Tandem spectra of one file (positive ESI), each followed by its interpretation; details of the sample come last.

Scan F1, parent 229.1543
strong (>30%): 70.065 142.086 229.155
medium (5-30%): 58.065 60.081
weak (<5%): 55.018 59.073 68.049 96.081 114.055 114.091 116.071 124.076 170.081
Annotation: Assigned ions: 142.086 C7H12NO2+, 124.076 C7H10NO+, 114.055 C5H8NO2+, 70.065 C4H8N+, 60.081 C3H10N+, 58.065 C3H8N+. Composition C11H21N2O3+; not identified further. (p = 0.99). Retention 6.1 min. Energy setting: 50.

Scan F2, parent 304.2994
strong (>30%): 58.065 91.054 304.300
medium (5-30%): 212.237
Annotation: Benzododecinium, CCCCCCCCCCCC[N+](C)(C)Cc1ccccc1 or a close isomer (C21H38N, [M]+). Class: Benzene and substituted derivatives. (p = 0.97). Retention 6.1 min. Energy setting: 50.
Possible structures for C21H38N [M]+ (probability): Benzododecinium, CCCCCCCCCCCC[N+](C)(C)Cc1ccccc1 0.97 | none of these 0.03

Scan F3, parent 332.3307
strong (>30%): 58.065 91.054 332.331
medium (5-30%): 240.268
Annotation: Benzyl-dimethyl-tetradecylammonium, CCCCCCCCCCCCCC[N+](C)(C)Cc1ccccc1 or a close isomer (C23H42N, [M]+). Class: Benzene and substituted derivatives. (p = 0.97). Retention 6.1 min. Energy setting: 50.
Possible structures for C23H42N [M]+ (probability): Benzyl-dimethyl-tetradecylammonium, CCCCCCCCCCCCCC[N+](C)(C)Cc1ccccc1 0.97 | none of these 0.03

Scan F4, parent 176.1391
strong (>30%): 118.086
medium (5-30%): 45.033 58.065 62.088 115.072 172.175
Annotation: Composition C7H18N3O2+; not identified further. (p = 0.93). Retention 6.1 min. Energy setting: 50.

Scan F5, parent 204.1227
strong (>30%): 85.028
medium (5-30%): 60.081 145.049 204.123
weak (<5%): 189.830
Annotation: Composition C9H18NO4+; not identified further. (p = 1.00). Retention 6.1 min. Energy setting: 50.

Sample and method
Instrument: Thermo Orbitrap Exploris 240
Run type: pooled QC
This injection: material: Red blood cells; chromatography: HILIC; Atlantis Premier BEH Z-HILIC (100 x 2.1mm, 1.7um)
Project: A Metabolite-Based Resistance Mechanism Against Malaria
